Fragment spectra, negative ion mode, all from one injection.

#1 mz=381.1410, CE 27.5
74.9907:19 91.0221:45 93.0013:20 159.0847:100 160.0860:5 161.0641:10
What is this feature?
No confident match or formula.

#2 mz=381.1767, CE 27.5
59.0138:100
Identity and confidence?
The ion is C16H29O10-.

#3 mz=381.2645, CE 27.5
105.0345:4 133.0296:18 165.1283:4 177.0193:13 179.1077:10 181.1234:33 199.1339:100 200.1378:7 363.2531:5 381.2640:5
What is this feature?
The ion is C22H37O5-.

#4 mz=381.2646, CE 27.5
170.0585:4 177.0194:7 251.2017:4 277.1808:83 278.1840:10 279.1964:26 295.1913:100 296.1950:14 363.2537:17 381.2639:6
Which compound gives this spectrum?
Ion C22H37O5-, likely [M-H]- of C22H38O5; structure open. Likely class: Fatty Acyls.

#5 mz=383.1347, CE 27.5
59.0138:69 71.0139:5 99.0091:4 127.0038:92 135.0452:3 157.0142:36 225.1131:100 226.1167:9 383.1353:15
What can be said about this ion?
Best ion formula, uncertain: C18H23O9-.

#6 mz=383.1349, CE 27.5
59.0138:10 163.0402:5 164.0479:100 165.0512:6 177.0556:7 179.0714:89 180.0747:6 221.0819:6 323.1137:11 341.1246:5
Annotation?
The ion is C18H23O9-.

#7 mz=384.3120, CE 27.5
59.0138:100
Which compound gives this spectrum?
The ion is C22H42NO4-.
Possible structures for C22H43NO4 [M-H]- (probability): [(2R,3S)-2-acetamido-1-hydroxyoctadecan-3-yl] acetate, CCCCCCCCCCCCCCCC(OC(C)=O)C(CO)NC(C)=O 12%; 1,2-diacetylsphingosine, CCCCCCCCCCCCCCCC(O)C(COC(C)=O)NC(C)=O 6%; none of these 82%

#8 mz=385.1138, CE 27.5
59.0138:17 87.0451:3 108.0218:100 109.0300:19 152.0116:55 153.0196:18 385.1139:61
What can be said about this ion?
Ion C17H21O10-, likely [M-H]- of C17H22O10; structure open.

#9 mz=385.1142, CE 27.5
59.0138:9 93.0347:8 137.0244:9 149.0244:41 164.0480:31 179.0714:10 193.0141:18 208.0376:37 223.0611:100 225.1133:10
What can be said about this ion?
Ion C17H21O10-, likely [M-H]- of C17H22O10; structure open.
Possible structures for C17H22O10 [M-H]- (probability): Sinapic acid O-glucoside, COc1cc(C=CC(=O)O)cc(OC)c1OC1OC(CO)C(O)C(O)C1O 49%; Sinapoylhexoside, COc1cc(C=CC(=O)OC2OC(CO)C(O)C(O)C2O)cc(OC)c1O 16%; none of these 35%

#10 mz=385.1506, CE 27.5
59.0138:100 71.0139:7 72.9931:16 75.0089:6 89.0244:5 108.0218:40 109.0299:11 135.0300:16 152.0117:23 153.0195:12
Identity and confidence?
The ion is C18H25O9-.

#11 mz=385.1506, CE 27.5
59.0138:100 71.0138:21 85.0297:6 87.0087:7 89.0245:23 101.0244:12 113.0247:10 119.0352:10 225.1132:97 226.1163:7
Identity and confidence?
The ion is C18H25O9-. Likely class: Fatty Acyls.
Possible structures for C18H26O9 [M-H]- (probability): O=C(O)CC1CCC(=O)C1CC=CCCOC1OC(CO)C(O)C(=O)C1O (in silico) 11%; none of these 89%

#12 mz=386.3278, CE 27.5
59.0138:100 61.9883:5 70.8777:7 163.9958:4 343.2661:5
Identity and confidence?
The ion is C22H44NO4-.

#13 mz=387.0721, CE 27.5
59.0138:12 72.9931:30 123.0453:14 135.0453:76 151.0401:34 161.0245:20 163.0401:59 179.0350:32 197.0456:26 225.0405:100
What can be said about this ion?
Level 3: related to the [M-H]- ion of caftaric acid, O=C(C=Cc1ccc(O)c(O)c1)OC(C(=O)O)C(O)C(=O)O, with +C6H4 (+76.0313 Da). That gives C19H16O9 ([M-H]-). The link is tentative.

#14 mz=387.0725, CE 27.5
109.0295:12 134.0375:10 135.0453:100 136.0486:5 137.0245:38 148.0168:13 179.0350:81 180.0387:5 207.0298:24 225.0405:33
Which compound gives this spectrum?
The ion is C19H15O9-.

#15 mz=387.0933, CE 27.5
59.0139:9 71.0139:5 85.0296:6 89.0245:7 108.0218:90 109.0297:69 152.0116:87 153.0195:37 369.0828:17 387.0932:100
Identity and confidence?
Ion C16H19O11-, likely [M-H]- of C16H20O11; structure open. Likely class: Organooxygen compounds.

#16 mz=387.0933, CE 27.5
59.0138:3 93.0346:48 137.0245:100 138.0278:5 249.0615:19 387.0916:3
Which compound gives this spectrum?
Ion C16H19O11-, likely [M-H]- of C16H20O11; structure open.

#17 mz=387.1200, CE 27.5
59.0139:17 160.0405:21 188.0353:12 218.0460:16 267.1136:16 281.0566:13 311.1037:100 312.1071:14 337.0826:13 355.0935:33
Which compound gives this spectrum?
Ion C19H19N2O7-, likely [M-H]- of C19H20N2O7; structure open.

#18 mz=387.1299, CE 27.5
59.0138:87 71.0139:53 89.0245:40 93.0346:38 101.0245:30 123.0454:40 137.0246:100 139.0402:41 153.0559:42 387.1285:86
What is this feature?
Ion C17H23O10-, likely [M-H]- of C17H24O10; structure open.

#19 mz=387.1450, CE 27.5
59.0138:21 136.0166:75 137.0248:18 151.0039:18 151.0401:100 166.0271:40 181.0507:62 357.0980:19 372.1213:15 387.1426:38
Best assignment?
Medioresil, COc1cc(C2OCC3C(c4cc(OC)c(O)c(OC)c4)OCC23)ccc1O or a close isomer (C21H24O7, [M-H]-). Likely class: Furanoid lignans.
Possible structures for C21H24O7 [M-H]- (probability): Medioresil, COc1cc(C2OCC3C(c4cc(OC)c(O)c(OC)c4)OCC23)ccc1O 29%; none of these 71%

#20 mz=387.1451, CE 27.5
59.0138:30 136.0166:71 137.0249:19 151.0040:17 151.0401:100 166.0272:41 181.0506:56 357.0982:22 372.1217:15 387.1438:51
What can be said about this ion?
The ion is C21H23O7-. Likely class: Furanoid lignans.

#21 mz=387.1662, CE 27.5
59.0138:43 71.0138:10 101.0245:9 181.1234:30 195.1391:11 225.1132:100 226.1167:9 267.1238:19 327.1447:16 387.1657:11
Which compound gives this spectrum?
The ion is C18H27O9-.

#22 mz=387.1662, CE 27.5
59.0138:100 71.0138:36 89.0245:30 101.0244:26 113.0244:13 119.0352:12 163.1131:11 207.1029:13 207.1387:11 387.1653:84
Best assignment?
Ion C18H27O9-, likely [M-H]- of C18H28O9; structure open. Likely class: Fatty Acyls.
Possible structures for C18H28O9 [M-H]- (probability): 12:4+3O fatty acyl hexoside, O=C(O)CC1CCC(=O)C1CC=CCCOC1OC(CO)C(O)C(O)C1O 30%; CC=CC(CC1C(=O)CCC1CC(=O)O)OC1OC(CO)C(O)C(O)C1O 7%; beta-Glucopyranosyl-11-hydroxyjasmonic acid, CC(C=CCC1C(=O)CCC1CC(=O)O)OC1OC(CO)C(O)C(O)C1O 5%; O=C(O)CC1CCC(=O)C1CC=CCCOC1C(CO)OC(O)C(O)C1O 4%; CCC=CCC1C(=O)CC(OC2OC(CO)C(O)C(O)C2O)C1CC(=O)O 4%; none of these 50%

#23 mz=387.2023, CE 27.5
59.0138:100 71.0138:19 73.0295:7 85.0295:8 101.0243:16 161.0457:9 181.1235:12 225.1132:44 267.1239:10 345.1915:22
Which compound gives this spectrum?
Ion C19H31O8-, likely [M-H]- of C19H32O8; structure open.

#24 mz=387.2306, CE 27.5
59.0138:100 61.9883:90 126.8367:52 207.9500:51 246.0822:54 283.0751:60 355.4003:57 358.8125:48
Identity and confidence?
Unassigned.

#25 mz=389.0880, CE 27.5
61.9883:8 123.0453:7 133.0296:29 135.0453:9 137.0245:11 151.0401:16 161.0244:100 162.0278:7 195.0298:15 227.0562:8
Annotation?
Ion C19H17O9-, likely [M-H]- of C19H18O9; structure open. Likely class: Cinnamic acids and derivatives.

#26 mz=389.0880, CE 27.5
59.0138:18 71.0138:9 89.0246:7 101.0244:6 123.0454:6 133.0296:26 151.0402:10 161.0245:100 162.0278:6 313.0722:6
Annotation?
Ion C19H17O9-, likely [M-H]- of C19H18O9; structure open. Likely class: Cinnamic acids and derivatives.

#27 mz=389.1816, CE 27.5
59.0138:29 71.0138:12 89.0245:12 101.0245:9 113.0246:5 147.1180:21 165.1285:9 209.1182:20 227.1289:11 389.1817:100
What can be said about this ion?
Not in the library, but it fragments like a known compound (CC(C)=CCc1cc(OC2OC(CO)C(O)C(O)C2O)cc(CC=C(C)C)c1C(O)C(=O)O) offset by -76.0313 = -C6H4. Ion C18H29O9-, neutral C18H30O9. The link is tentative.

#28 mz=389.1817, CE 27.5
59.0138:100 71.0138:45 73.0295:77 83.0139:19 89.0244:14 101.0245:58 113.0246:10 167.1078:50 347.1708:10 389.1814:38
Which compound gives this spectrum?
The ion is C18H29O9-.

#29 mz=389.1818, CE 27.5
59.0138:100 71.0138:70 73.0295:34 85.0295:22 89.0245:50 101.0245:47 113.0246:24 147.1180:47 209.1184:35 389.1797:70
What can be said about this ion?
No confident match or formula.

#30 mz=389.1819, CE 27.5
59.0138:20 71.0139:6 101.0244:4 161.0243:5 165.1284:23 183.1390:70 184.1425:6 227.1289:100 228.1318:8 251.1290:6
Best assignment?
Ion C18H29O9-, likely [M-H]- of C18H30O9; structure open.

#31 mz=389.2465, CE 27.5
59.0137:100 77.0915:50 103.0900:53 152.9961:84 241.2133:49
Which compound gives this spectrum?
No annotation.

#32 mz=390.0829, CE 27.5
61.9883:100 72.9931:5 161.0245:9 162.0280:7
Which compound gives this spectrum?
Formula only (level 4): ion C18H16NO9-; adduct uncertain.

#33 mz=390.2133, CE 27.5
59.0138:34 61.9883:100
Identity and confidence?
The ion is C18H32NO8-.

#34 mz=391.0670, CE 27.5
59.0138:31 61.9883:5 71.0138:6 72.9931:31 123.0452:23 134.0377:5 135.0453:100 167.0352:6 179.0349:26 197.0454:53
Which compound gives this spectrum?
Ion C18H15O10-, likely [M-H]- of C18H16O10; structure open.

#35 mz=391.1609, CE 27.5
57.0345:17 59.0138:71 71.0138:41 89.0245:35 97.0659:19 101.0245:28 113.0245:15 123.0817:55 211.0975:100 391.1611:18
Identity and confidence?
Ion C17H27O10-, likely [M-H]- of C17H28O10; structure open.

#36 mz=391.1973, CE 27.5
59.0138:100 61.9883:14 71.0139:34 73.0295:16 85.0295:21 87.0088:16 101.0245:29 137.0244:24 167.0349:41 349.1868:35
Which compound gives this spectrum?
The ion is C18H31O9-. Likely class: Prenol lipids.

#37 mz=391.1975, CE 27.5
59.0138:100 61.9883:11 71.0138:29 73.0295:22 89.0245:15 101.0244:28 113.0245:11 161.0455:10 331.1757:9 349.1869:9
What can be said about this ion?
The ion is C18H31O9-. Likely class: Prenol lipids.

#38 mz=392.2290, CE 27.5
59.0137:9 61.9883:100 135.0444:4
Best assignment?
The ion is C18H34NO8-.

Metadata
Organism listed for the study: Perilla frutescens
MS platform: Q Exactive
Title: Reference metabolome of Perilla frutescens, several tissues, redundant spectra removed
